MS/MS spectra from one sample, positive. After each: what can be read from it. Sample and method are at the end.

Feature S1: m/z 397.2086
183.0765 (6)[C8H11N2O3+]  183.1494 (54)[C10H19N2O+]  229.1549 (100)[C11H21N2O3+ (loss of C7H8N2O3)]  230.1585 (6)  238.1187 (8)[C11H16N3O3+ (loss of C7H13NO3)]
266.1138 (78)[C12H16N3O4+ (loss of C6H13NO2)]  267.1175 (6)  351.2030 (56)[C17H27N4O4+ (loss of CH2O2)]  352.2062 (5)  380.1457 (4)
Annotation: C18H29N4O6+; most likely C18H28N4O6 as [M+H]+. No structure assigned. RT 139 s.
Candidates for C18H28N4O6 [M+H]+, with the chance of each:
- CCC(C)C(NC(=O)C1CCCN1C(=O)CNC(=O)C1CCC(=O)N1)C(=O)O (in silico): 0.18
- CC(C)CC(NC(=O)C1CCCN1C(=O)CNC(=O)C1CCC(=O)N1)C(=O)O (in silico): 0.05
- other: 0.77

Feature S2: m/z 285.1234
114.0551 (88)[C5H8NO2+ (loss of C11H9NO)]  130.0653 (41)[C9H8N+ (loss of C7H9NO3)]  144.0809 (55)[C10H10N+ (loss of C6H7NO3)]  170.0602 (100)[C11H8NO+ (loss of C5H9NO2)]  172.0758 (28)[C11H10NO+ (loss of C5H7NO2)]
225.1600 (61)  242.1865 (48)  249.1025 (22)[C16H13N2O+ (loss of 2 H2O)]  267.1131 (59)[C16H15N2O2+ (loss of H2O)]  285.1236 (63)[C16H17N2O3+ (precursor)]
Annotation: Ion formula C16H17N2O3+; adduct and structure open. May be an in-source fragment. RT 141 s.

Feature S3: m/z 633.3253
101.0711 (76)[C4H9N2O+]  120.0809 (28)[C8H10N+]  129.1023 (10)[C6H13N2O+]  148.0606 (19)[C5H10NO4+]  209.0922 (8)[C10H13N2O3+]
233.1651 (56)[C14H21N2O+]  245.1135 (100)  261.1600 (38)[C15H21N2O2+]  355.1614 (23)[C15H23N4O6+]  389.2188 (17)
Annotation: C30H45N6O9+; most likely C30H44N6O9 as [M+H]+. No structure assigned. Likely class: Polypeptides. RT 141 s.
Candidates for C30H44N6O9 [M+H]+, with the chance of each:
- CC(C)CC(NC(=O)C(N)Cc1ccccc1)C(=O)NC(CCC(N)=O)C(=O)N1CCCC1C(=O)NC(CCC(=O)O)C(=O)O (in silico): 0.10
- CCC(C)C(NC(=O)C(N)Cc1ccccc1)C(=O)NC(CCC(N)=O)C(=O)N1CCCC1C(=O)NC(CCC(=O)O)C(=O)O (in silico): 0.03
- other: 0.87

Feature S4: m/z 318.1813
126.0914 (6)[C7H12NO+ (loss of C10H12N2O2)]  129.1023 (4)[C6H13N2O+ (loss of C11H11NO2)]  231.1494 (5)[C14H19N2O+ (loss of C3H5NO2)]  258.1603 (9)[C15H20N3O+ (loss of C2H4O2)]  259.1443 (100)[C15H19N2O2+ (loss of C2H5NO)]
260.1478 (9)  273.0872 (4)  276.1709 (83)[C15H22N3O2+ (loss of C2H2O)]  277.1745 (8)  318.1815 (72)[C17H24N3O3+ (precursor)]
Annotation: C17H24N3O3+; most likely C17H23N3O3 as [M+H]+. No structure assigned. Likely class: Carboxylic acids and derivatives. RT 143 s.
Candidates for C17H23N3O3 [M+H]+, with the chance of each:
- CC(=O)NCCCCC1NC(=O)C(Cc2ccccc2)NC1=O (in silico): 0.17
- other: 0.83

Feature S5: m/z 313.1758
111.0441 (6)[C6H7O2+]  129.0547 (17)[C6H9O3+ (loss of C9H16N2O2)]  129.1023 (100)[C6H13N2O+ (loss of C9H12O4)]  155.0816 (16)[C7H11N2O2+ (loss of C8H14O3)]  167.1179 (5)[C9H15N2O+ (loss of C6H10O4)]
253.1548 (28)[C13H21N2O3+ (loss of C2H4O2)]  277.1547 (4)[C15H21N2O3+ (loss of 2 H2O)]  295.1654 (51)[C15H23N2O4+ (loss of H2O)]  296.1691 (5)  313.1759 (47)[C15H25N2O5+ (precursor)]
Annotation: Ion formula probably C15H25N2O5+. RT 144 s.

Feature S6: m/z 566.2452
120.0809 (60)[C8H10N+]  166.0864 (100)[C9H12NO2+]  173.0559 (25)[C6H9N2O4+]  201.1236 (37)[C9H17N2O3+]  223.1079 (57)[C11H15N2O3+]
229.1186 (54)[C10H17N2O4+]  274.1188 (40)[C14H16N3O3+]  288.0830 (39)[C10H14N3O7+]  320.1244 (31)[C15H18N3O5+]  344.1455 (33)[C14H22N3O7+]
Annotation: C25H36N5O10+; most likely C25H35N5O10 as [M+H]+. No structure assigned. RT 145 s.

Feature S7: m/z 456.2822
101.0710 (21)[C4H9N2O+]  169.1337 (25)[C9H17N2O+]  197.1286 (33)[C10H17N2O2+]  226.1188 (55)[C10H16N3O3+]  229.1549 (26)[C11H21N2O3+]
242.1501 (29)[C11H20N3O3+]  243.1341 (27)[C11H19N2O4+]  260.1607 (14)[C11H22N3O4+ (loss of C10H16N2O2)]  357.2135 (100)[C16H29N4O5+ (loss of C5H9NO)]  456.2820 (25)[C21H38N5O6+ (precursor)]
Annotation: C21H38N5O6+; most likely C21H37N5O6 as [M+H]+. No structure assigned. RT 146 s.
Candidates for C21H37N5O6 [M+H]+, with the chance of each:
- CC(C)CC(NC(=O)C(CCC(N)=O)NC(=O)C1CCCN1C(=O)C(N)C(C)C)C(=O)O (in silico): 0.15
- CCC(C)C(NC(=O)C(CCC(N)=O)NC(=O)C1CCCN1C(=O)C(N)C(C)C)C(=O)O (in silico): 0.05
- other: 0.80

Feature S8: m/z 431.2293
116.0708 (37)[C5H10NO2+]  120.0809 (78)[C8H10N+]  141.1024 (61)[C7H13N2O+]  169.0974 (100)[C8H13N2O2+]  217.1338 (9)[C13H17N2O+]
245.1288 (18)[C14H17N2O2+ (loss of C8H14N2O3)]  263.1393 (48)[C14H19N2O3+ (loss of C8H12N2O2)]  316.1659 (37)[C17H22N3O3+ (loss of C5H9NO2)]  360.1924 (13)[C19H26N3O4+ (loss of C3H5NO)]  431.2291 (11)[C22H31N4O5+ (precursor)]
Annotation: C22H31N4O5+; most likely C22H30N4O5 as [M+H]+. No structure assigned. Likely class: Polypeptides. RT 148 s.
Candidates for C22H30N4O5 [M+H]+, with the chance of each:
- CC(N)C(=O)N1CCCC1C(=O)NC(Cc1ccccc1)C(=O)N1CCCC1C(=O)O (in silico): 0.22
- other: 0.78

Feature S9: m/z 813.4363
183.1493 (27)[C10H19N2O+]  211.1443 (32)[C11H19N2O2+]  217.1185 (60)  294.1815 (30)[C15H24N3O3+]  312.1920 (100)
318.1662 (47)  498.2563 (17)  510.2923 (12)  528.3030 (60)  597.3250 (26)
Annotation: C36H61N8O13+; most likely C36H60N8O13 as [M+H]+. No structure assigned. RT 150 s.

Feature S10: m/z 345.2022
100.0758 (24)[C5H10NO+]  137.0962 (11)[C9H13O+]  145.0973 (100)[C6H13N2O2+]  155.1068 (5)[C9H15O2+ (loss of C7H14N2O4)]  165.0911 (8)[C10H13O2+ (loss of C6H16N2O4)]
171.0765 (21)[C7H11N2O3+ (loss of C9H18O3)]  281.1862 (6)[C15H25N2O3+ (loss of CH2O2 + H2O)]  309.1810 (36)[C16H25N2O4+ (loss of 2 H2O)]  327.1915 (18)[C16H27N2O5+ (loss of H2O)]  345.2019 (8)[C16H29N2O6+ (precursor)]
Annotation: C16H29N2O6+; most likely C16H28N2O6 as [M+H]+. No structure assigned. Likely class: Carboxylic acids and derivatives. RT 150 s.

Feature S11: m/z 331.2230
100.0758 (18)[C5H10NO+]  111.0806 (4)  123.1169 (5)[C9H15+]  145.0973 (100)[C6H13N2O2+ (loss of C10H18O3)]  151.1119 (6)[C10H15O+ (loss of C6H16N2O4)]
169.1225 (13)[C10H17O2+ (loss of C6H14N2O3)]  171.0766 (16)[C7H11N2O3+ (loss of C9H20O2)]  201.1235 (4)  313.2125 (20)[C16H29N2O4+ (loss of H2O)]  331.2230 (9)[C16H31N2O5+ (precursor)]
Annotation: C16H31N2O5+; most likely C16H30N2O5 as [M+H]+. No structure assigned. Likely class: Carboxylic acids and derivatives. RT 151 s.

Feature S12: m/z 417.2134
116.0707 (22)[C5H10NO2+]  120.0809 (43)[C8H10N+]  127.0867 (48)[C6H11N2O+]  155.0816 (100)[C7H11N2O2+]  156.0850 (4)
255.1705 (3)  263.1393 (13)[C14H19N2O3+ (loss of C7H10N2O2)]  274.1191 (4)  274.1552 (17)[C15H20N3O2+ (loss of C6H9NO3)]  302.1502 (32)[C16H20N3O3+ (loss of C5H9NO2)]
Annotation: C21H29N4O5+; most likely C21H28N4O5 as [M+H]+. No structure assigned. Likely class: Polypeptides. RT 151 s.
Candidates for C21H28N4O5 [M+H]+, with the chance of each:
- NCC(=O)N1CCCC1C(=O)NC(Cc1ccccc1)C(=O)N1CCCC1C(=O)O (in silico): 0.16
- other: 0.84

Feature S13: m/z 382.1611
112.0758 (57)[C6H10NO+]  121.0285 (20)[C7H5O2+]  129.1023 (7)[C6H13N2O+]  175.1079 (100)[C7H15N2O3+]  180.0656 (36)[C9H10NO3+]
190.0499 (4)[C10H8NO3+ (loss of C7H16N2O4)]  208.0606 (31)[C10H10NO4+ (loss of C7H14N2O3)]  244.1294 (7)[C10H18N3O4+ (loss of C7H6O3)]  262.1399 (25)[C10H20N3O5+ (loss of C7H4O2)]  364.1505 (8)[C17H22N3O6+ (loss of H2O)]
Annotation: C17H24N3O7+; most likely C17H23N3O7 as [M+H]+. No structure assigned. RT 151 s.

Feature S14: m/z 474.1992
116.0707 (17)[C5H10NO2+]  159.0919 (100)[C10H11N2+]  160.0951 (6)  187.0867 (14)[C11H11N2O+]  284.1032 (5)[C15H14N3O3+ (loss of C7H14N2O4)]
285.1236 (20)[C16H17N2O3+ (loss of C6H11N3O4)]  302.1502 (8)[C16H20N3O3+ (loss of C6H8N2O4)]  323.1140 (3)  341.1248 (12)[C17H17N4O4+ (loss of C5H11NO3)]  359.1351 (2)
Annotation: C22H28N5O7+; most likely C22H27N5O7 as [M+H]+. No structure assigned. Likely class: Carboxylic acids and derivatives. RT 152 s.
Candidates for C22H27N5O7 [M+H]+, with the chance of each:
- NCC(=O)NC(CC(=O)O)C(=O)NC(Cc1c[nH]c2ccccc12)C(=O)N1CCCC1C(=O)O (in silico): 0.22
- other: 0.78

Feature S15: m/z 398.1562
116.0707 (19)[C5H10NO2+]  121.0285 (43)[C7H5O2+]  127.0867 (25)[C6H11N2O+]  145.0974 (21)[C6H13N2O2+]  180.0657 (71)[C9H10NO3+]
191.1028 (100)[C7H15N2O4+]  208.0607 (68)[C10H10NO4+ (loss of C7H14N2O4)]  249.0871 (12)[C12H13N2O4+ (loss of C5H11NO4)]  278.1349 (31)[C10H20N3O6+ (loss of C7H4O2)]  380.1457 (12)[C17H22N3O7+ (loss of H2O)]
Annotation: Ion C17H24N3O8+; neutral C17H23N3O8, RDBE 8; structure open. RT 152 s.

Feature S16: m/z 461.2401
116.0708 (35)[C5H10NO2+]  171.1130 (58)[C8H15N2O2+]  199.1078 (100)[C9H15N2O3+]  217.1186 (28)[C9H17N2O4+]  217.1338 (37)[C13H17N2O+]
229.1550 (66)[C11H21N2O3+]  245.1287 (45)[C14H17N2O2+]  263.1393 (35)[C14H19N2O3+ (loss of C9H14N2O3)]  302.0665 (25)[C15H12NO6+ (loss of C8H21N3)]  346.1766 (29)[C18H24N3O4+ (loss of C5H9NO2)]
Annotation: C23H33N4O6+; most likely C23H32N4O6 as [M+H]+. No structure assigned. Likely class: Polypeptides. RT 153 s.

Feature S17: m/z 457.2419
126.0551 (33)[C6H8NO2+]  167.1179 (10)[C9H15N2O+]  195.1130 (24)[C10H15N2O2+]  215.1393 (9)[C10H19N2O3+]  229.1187 (9)[C10H17N2O4+]
229.1550 (91)[C11H21N2O3+]  263.1393 (68)[C14H19N2O3+ (loss of C10H14N2O2)]  360.1921 (100)[C19H26N3O4+ (loss of C5H7NO)]  361.1954 (13)  457.2447 (33)[C24H33N4O5+ (precursor)]
Annotation: C24H33N4O5+; most likely C24H32N4O5 as [M+H]+. No structure assigned. RT 153 s.
Candidates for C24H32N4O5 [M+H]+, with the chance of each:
- O=C(O)C(Cc1ccccc1)NC(=O)C1CCCN1C(=O)C1CCCN1C(=O)C1CCCN1 (in silico): 0.21
- other: 0.79

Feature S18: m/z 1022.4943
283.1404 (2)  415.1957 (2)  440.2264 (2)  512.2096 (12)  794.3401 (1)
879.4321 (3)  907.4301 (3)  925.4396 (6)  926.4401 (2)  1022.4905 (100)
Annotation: No confident match or formula. RT 154 s.

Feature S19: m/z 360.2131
116.0707 (19)[C5H10NO2+]  120.0808 (7)[C8H10N+]  132.1020 (7)[C6H14NO2+]  183.1130 (12)[C9H15N2O2+ (loss of C7H15NO4)]  201.1235 (100)[C9H17N2O3+ (loss of C7H13NO3)]
217.1338 (79)[C13H17N2O+ (loss of C3H13NO5)]  229.1185 (32)[C10H17N2O4+ (loss of C6H13NO2)]  245.1286 (25)[C14H17N2O2+ (loss of C2H13NO4)]  247.1290 (17)[C10H19N2O5+ (loss of C6H11NO)]  263.1393 (11)[C14H19N2O3+ (loss of C2H11NO3)]
Annotation: C16H30N3O6+; most likely C16H29N3O6 as [M+H]+. No structure assigned. RT 155 s.

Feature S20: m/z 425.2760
116.0707 (19)[C5H10NO2+]  169.1337 (11)[C9H17N2O+]  183.1494 (32)[C10H19N2O+]  197.1286 (35)[C10H17N2O2+]  211.1443 (100)[C11H19N2O2+]
215.1393 (17)[C10H19N2O3+]  279.1342 (6)[C14H19N2O4+ (loss of C7H18N2O)]  310.2127 (49)[C16H28N3O3+ (loss of C5H9NO2)]  312.1919 (12)[C15H26N3O4+ (loss of C6H11NO)]  425.2763 (19)[C21H37N4O5+ (precursor)]
Annotation: C21H37N4O5+; most likely C21H36N4O5 as [M+H]+. No structure assigned. RT 157 s.
Candidates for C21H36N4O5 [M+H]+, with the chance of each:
- CC(C)CC(N)C(=O)N1CCCC1C(=O)NC(C(=O)N1CCCC1C(=O)O)C(C)C (in silico): 0.14
- CCC(C)C(N)C(=O)N1CCCC1C(=O)NC(C(=O)N1CCCC1C(=O)O)C(C)C (in silico): 0.04
- other: 0.82

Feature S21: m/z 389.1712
128.1071 (32)[C7H14NO+]  227.1180 (18)[C14H15N2O+ (loss of C6H10O5)]  245.1287 (100)[C14H17N2O2+ (loss of C6H8O4)]  255.1131 (56)[C15H15N2O2+ (loss of C5H10O4)]  257.1284 (20)[C15H17N2O2+ (loss of C5H8O4)]
293.1136 (33)[C14H17N2O5+ (loss of C6H8O)]  343.1656 (31)[C19H23N2O4+ (loss of CH2O2)]  353.1500 (57)[C20H21N2O4+ (loss of 2 H2O)]  373.1398 (27)[C19H21N2O6+ (loss of CH4)]  389.1705 (58)[C20H25N2O6+ (precursor)]
Annotation: Ion formula C20H25N2O6+; adduct and structure open. RT 158 s.

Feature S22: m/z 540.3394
126.0551 (6)[C6H8NO2+]  183.1494 (51)[C10H19N2O+]  211.1443 (52)[C11H19N2O2+]  308.1971 (15)[C16H26N3O3+]  312.1918 (7)[C15H26N3O4+]
330.2027 (16)[C15H28N3O5+]  421.2812 (7)[C22H37N4O4+ (loss of C4H9NO3)]  427.2555 (100)[C20H35N4O6+ (loss of C6H11NO)]  428.2585 (13)  540.3401 (7)[C26H46N5O7+ (precursor)]
Annotation: C26H46N5O7+; most likely C26H45N5O7 as [M+H]+. No structure assigned. Likely class: Polypeptides. RT 159 s.
Candidates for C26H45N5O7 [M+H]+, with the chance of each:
- CCC(C)C(N)C(=O)N1CCCC1C(=O)N1CCCC1C(=O)NC(CC(C)C)C(=O)NC(C(=O)O)C(C)O: 0.46
- CCC(C)C(N)C(=O)N1CCCC1C(=O)N1CCCC1C(=O)NC(C(=O)NC(C(=O)O)C(C)O)C(C)CC (in silico): 0.04
- CC(C)CC(N)C(=O)N1CCCC1C(=O)N1CCCC1C(=O)NC(CC(C)C)C(=O)NC(C(=O)O)C(C)O (in silico): 0.03
- other: 0.47

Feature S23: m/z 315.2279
123.1168 (2)  129.1022 (100)[C6H13N2O+ (loss of C10H18O3)]  130.1054 (3)  151.1118 (4)  155.0814 (18)[C7H11N2O2+ (loss of C9H20O2)]
169.1223 (8)[C10H17O2+ (loss of C6H14N2O2)]  185.1284 (5)[C9H17N2O2+ (loss of C7H14O2)]  279.2066 (5)[C16H27N2O2+ (loss of 2 H2O)]  297.2172 (22)[C16H29N2O3+ (loss of H2O)]  315.2278 (12)[C16H31N2O4+ (precursor)]
Annotation: C16H31N2O4+; most likely C16H30N2O4 as [M+H]+. No structure assigned. Likely class: Carboxylic acids and derivatives. RT 161 s.

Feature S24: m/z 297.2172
111.0806 (4)[C7H11O+ (loss of C9H18N2O2)]  123.1169 (8)[C9H15+ (loss of C7H14N2O3)]  129.1023 (100)[C6H13N2O+ (loss of C10H16O2)]  130.1057 (3)  133.1012 (3)
151.1119 (12)[C10H15O+ (loss of C6H14N2O2)]  155.0816 (6)[C7H11N2O2+ (loss of C9H18O)]  169.1224 (23)[C10H17O2+ (loss of C6H12N2O)]  279.2071 (10)[C16H27N2O2+ (loss of H2O)]  297.2175 (36)[C16H29N2O3+ (precursor)]
Annotation: Ion formula C16H29N2O3+; adduct and structure open. May be an in-source fragment of S23. RT 162 s.

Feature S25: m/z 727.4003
129.1023 (8)[C6H13N2O+]  155.0817 (14)[C7H11N2O2+]  186.1237 (12)[C8H16N3O2+]  284.1244 (84)  369.2136 (44)
397.2085 (85)  398.2117 (9)  496.2776 (9)  514.2874 (100)[C23H40N5O8+]  515.2907 (14)
Annotation: C32H55N8O11+; most likely C32H54N8O11 as [M+H]+. No structure assigned. Likely class: Carboxylic acids and derivatives. RT 162 s.
Candidates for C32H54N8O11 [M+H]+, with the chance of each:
- CCC(C)C(NC(=O)C(CCC(=O)O)NC(=O)CNC(=O)C1CCCN1C(=O)C(NC(=O)C(N)CC(N)=O)C(C)C)C(=O)NC(C(=O)O)C(C)C (in silico): 0.08
- CC(C)CC(NC(=O)C(CCC(=O)O)NC(=O)CNC(=O)C1CCCN1C(=O)C(NC(=O)C(N)CC(N)=O)C(C)C)C(=O)NC(C(=O)O)C(C)C (in silico): 0.03
- other: 0.89

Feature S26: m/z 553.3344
183.1493 (16)[C10H19N2O+]  211.1442 (22)[C11H19N2O2+]  212.1031 (39)[C9H14N3O3+]  229.1549 (100)[C11H21N2O3+]  309.1438 (14)[C15H21N2O5+]
325.1872 (39)[C15H25N4O4+]  326.1712 (14)[C15H24N3O5+]  343.1978 (16)[C15H27N4O5+]  440.2506 (34)[C20H34N5O6+ (loss of C6H11NO)]  553.3346 (37)[C26H45N6O7+ (precursor)]
Annotation: C26H45N6O7+; most likely C26H44N6O7 as [M+H]+. No structure assigned. RT 163 s.

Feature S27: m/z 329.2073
116.0707 (6)[C5H10NO2+]  129.1023 (100)[C6H13N2O+]  137.0962 (4)[C9H13O+ (loss of C7H16N2O4)]  155.0816 (22)[C7H11N2O2+ (loss of C9H18O3)]  185.1286 (6)[C9H17N2O2+ (loss of C7H12O3)]
265.1910 (3)  293.1862 (45)[C16H25N2O3+ (loss of 2 H2O)]  294.1897 (3)  311.1966 (19)[C16H27N2O4+ (loss of H2O)]  329.2072 (12)[C16H29N2O5+ (precursor)]
Annotation: C16H29N2O5+; most likely C16H28N2O5 as [M+H]+. No structure assigned. Likely class: Carboxylic acids and derivatives. RT 166 s.

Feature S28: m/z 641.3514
183.1493 (21)[C10H19N2O+]  211.1443 (18)[C11H19N2O2+]  213.0872 (19)  229.1549 (100)[C11H21N2O3+]  300.1192 (40)[C12H18N3O6+]
316.1870 (24)[C14H26N3O5+]  385.2083 (20)  413.2033 (67)[C18H29N4O7+]  528.2667 (27)[C23H38N5O9+ (loss of C6H11NO)]  641.3514 (65)[C29H49N6O10+ (precursor)]
Annotation: C29H49N6O10+; most likely C29H48N6O10 as [M+H]+. No structure assigned. RT 166 s.

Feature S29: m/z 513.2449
110.0714 (100)[C5H8N3+]  129.1023 (11)[C6H13N2O+]  159.0918 (23)[C10H11N2+]  229.1550 (14)[C11H21N2O3+]  320.1721 (30)[C15H22N5O3+ (loss of C10H11NO3)]
348.1668 (37)[C16H22N5O4+ (loss of C9H11NO2)]  382.1507 (11)[C19H20N5O4+ (loss of C6H13NO2)]  398.1825 (13)[C20H24N5O4+ (loss of C5H9NO2)]  495.2355 (12)[C25H31N6O5+ (loss of H2O)]  513.2409 (14)[C25H33N6O6+ (precursor)]
Annotation: C25H33N6O6+; most likely C25H32N6O6 as [M+H]+. No structure assigned. RT 167 s.

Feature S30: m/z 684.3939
133.0607 (5)[C4H9N2O3+]  185.1650 (6)[C10H21N2O+]  213.0872 (7)  215.1392 (9)[C10H19N2O3+]  230.1137 (100)
243.1341 (60)  244.1382 (4)  329.1822 (5)  356.2182 (45)  427.2914 (7)
Annotation: C31H54N7O10+; most likely C31H53N7O10 as [M+H]+. No structure assigned. Likely class: Carboxylic acids and derivatives. RT 167 s.

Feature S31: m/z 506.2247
112.0394 (10)[C5H6NO2+]  129.1023 (5)[C6H13N2O+]  167.0817 (12)[C8H11N2O2+]  213.1235 (6)[C10H17N2O3+]  226.0824 (11)[C9H12N3O4+]
263.1392 (100)[C14H19N2O3+]  264.1427 (9)  278.1137 (9)[C13H16N3O4+]  343.1292 (15)[C18H19N2O5+ (loss of C5H13N3O3)]  471.1883 (6)[C23H27N4O7+ (loss of H2O + NH3)]
Annotation: C23H32N5O8+; most likely C23H31N5O8 as [M+H]+. No structure assigned. RT 168 s.
Candidates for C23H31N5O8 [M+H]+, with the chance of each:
- CC(=O)NC(CO)C(=O)NC(CC(N)=O)C(=O)N1CCCC1C(=O)NC(Cc1ccccc1)C(=O)O (in silico): 0.16
- other: 0.84

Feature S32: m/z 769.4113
183.1494 (33)[C10H19N2O+]  211.1443 (49)[C11H19N2O2+]  212.1031 (77)[C9H14N3O3+]  245.1134 (56)  309.1559 (20)
330.2026 (100)  394.2452 (20)  405.2140 (12)  422.2401 (37)  541.2982 (61)
Annotation: C34H57N8O12+; most likely C34H56N8O12 as [M+H]+. No structure assigned. RT 168 s.

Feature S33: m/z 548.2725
155.0817 (19)[C7H11N2O2+]  166.0864 (14)[C9H12NO2+]  183.1494 (28)[C10H19N2O+]  211.1443 (18)[C11H19N2O2+]  270.1087 (54)[C11H16N3O5+]
281.1135 (13)[C13H17N2O5+]  383.1928 (22)[C17H27N4O6+ (loss of C9H11NO2)]  435.1879 (100)[C20H27N4O7+ (loss of C6H11NO)]  436.1911 (11)  548.2719 (36)[C26H38N5O8+ (precursor)]
Annotation: C26H38N5O8+; most likely C26H37N5O8 as [M+H]+. No structure assigned. Likely class: Polypeptides. RT 168 s.

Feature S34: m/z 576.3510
110.0714 (22)[C5H8N3+]  116.0708 (20)[C5H10NO2+]  173.1286 (13)[C8H17N2O2+]  183.1494 (33)[C10H19N2O+]  211.1443 (98)[C11H19N2O2+]
223.1556 (53)[C11H19N4O+]  229.1548 (9)[C11H21N2O3+]  251.1505 (100)[C12H19N4O2+]  326.2078 (41)  461.2875 (15)
Annotation: C28H46N7O6+; most likely C28H45N7O6 as [M+H]+. No structure assigned. Likely class: Polypeptides. RT 169 s.
Candidates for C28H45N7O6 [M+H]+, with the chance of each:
- CC(C)CC(NC(=O)C1CCCN1C(=O)C(CC(C)C)NC(=O)C(N)Cc1cnc[nH]1)C(=O)N1CCCC1C(=O)O: 0.13
- CCC(C)C(NC(=O)C1CCCN1C(=O)C(NC(=O)C(N)Cc1cnc[nH]1)C(C)CC)C(=O)N1CCCC1C(=O)O (in silico): 0.04
- CCC(C)C(NC(=O)C(N)Cc1cnc[nH]1)C(=O)N1CCCC1C(=O)NC(CC(C)C)C(=O)N1CCCC1C(=O)O (in silico): 0.03
- other: 0.80

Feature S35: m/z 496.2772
183.0766 (3)  183.1493 (39)[C10H19N2O+]  211.1442 (6)[C11H19N2O2+]  238.1187 (5)[C11H16N3O3+]  266.1137 (60)[C12H16N3O4+]
267.1174 (4)  328.2233 (4)[C16H30N3O4+ (loss of C7H8N2O3)]  351.2030 (100)[C17H27N4O4+ (loss of C6H11NO3)]  352.2063 (10)  379.1979 (9)[C18H27N4O5+ (loss of C5H11NO2)]
Annotation: C23H38N5O7+; most likely C23H37N5O7 as [M+H]+. No structure assigned. Likely class: Polypeptides. RT 169 s.
Candidates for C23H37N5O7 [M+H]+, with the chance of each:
- CCC(C)C(NC(=O)C1CCCN1C(=O)CNC(=O)C1CCC(=O)N1)C(=O)NC(C(=O)O)C(C)C (in silico): 0.15
- CC(C)CC(NC(=O)C1CCCN1C(=O)CNC(=O)C1CCC(=O)N1)C(=O)NC(C(=O)O)C(C)C (in silico): 0.04
- other: 0.81

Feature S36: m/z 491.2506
120.0809 (25)[C8H10N+]  183.1130 (12)[C9H15N2O2+]  199.1078 (16)[C9H15N2O3+]  217.1338 (62)[C13H17N2O+]  227.1029 (72)[C10H15N2O4+]
229.1185 (39)[C10H17N2O4+]  245.1286 (55)[C14H17N2O2+]  344.1819 (100)[C15H26N3O6+ (loss of C9H9NO)]  374.1716 (26)[C19H24N3O5+ (loss of C5H11NO2)]  491.2506 (32)[C24H35N4O7+ (precursor)]
Annotation: C24H35N4O7+; most likely C24H34N4O7 as [M+H]+. No structure assigned. Likely class: Polypeptides. RT 169 s.
Candidates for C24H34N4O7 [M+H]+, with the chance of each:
- CC(C)C(NC(=O)C(CCC(=O)O)NC(=O)C1CCCN1C(=O)C(N)Cc1ccccc1)C(=O)O (in silico): 0.23
- other: 0.77

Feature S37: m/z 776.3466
136.0758 (23)[C8H10NO+]  197.1284 (8)[C10H17N2O2+]  203.1027 (100)[C8H15N2O4+]  225.1236 (16)[C11H17N2O3+]  340.1506 (70)
341.1539 (5)  366.1663 (11)  383.1928 (48)  411.1877 (67)  412.1913 (8)
Annotation: C35H50N7O13+; most likely C35H49N7O13 as [M+H]+. No structure assigned. Likely class: Polypeptides. RT 170 s.
Candidates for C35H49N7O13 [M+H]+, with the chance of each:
- CC(C)CC(NC(=O)C1CCC(=O)N1)C(=O)NC(CC(=O)O)C(=O)NC(C)C(=O)NC(Cc1ccc(O)cc1)C(=O)N1CCCC1C(=O)NC(CO)C(=O)O (in silico): 0.10
- other: 0.90

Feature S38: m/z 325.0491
116.0707 (3)  176.0166 (7)[C9H6NOS+ (loss of C4H7NO5)]  204.0116 (100)[C10H6NO2S+ (loss of C3H7NO4)]  205.0150 (6)  222.0221 (52)[C10H8NO3S+ (loss of C3H5NO3)]
223.0252 (3)  245.0382 (5)[C12H9N2O2S+ (loss of CH4O4)]  268.0276 (31)[C11H10NO5S+ (loss of C2H3NO)]  279.0436 (22)[C12H11N2O4S+ (loss of CH2O2)]  325.0491 (34)[C13H13N2O6S+ (precursor)]
Annotation: C13H13N2O6S+; most likely C13H12N2O6S as [M+H]+. No structure assigned. Likely class: Carboxylic acids and derivatives. RT 170 s.

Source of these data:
Organism: Streptomyces sp.
Mass spectrometer: Q Exactive
Preparation in this study: Strains grown 14 days at 28 C on solid ISP-2 in 96-deep-well plates, extracted with methanol by sonication, dried, redissolved in 50% methanol. Kinetex C18 UHPLC, Q Exactive, positive mode DDA.
Time: 14 days
Medium: ISP-2 agar
Material: culture extract
Extract: methanol
Method: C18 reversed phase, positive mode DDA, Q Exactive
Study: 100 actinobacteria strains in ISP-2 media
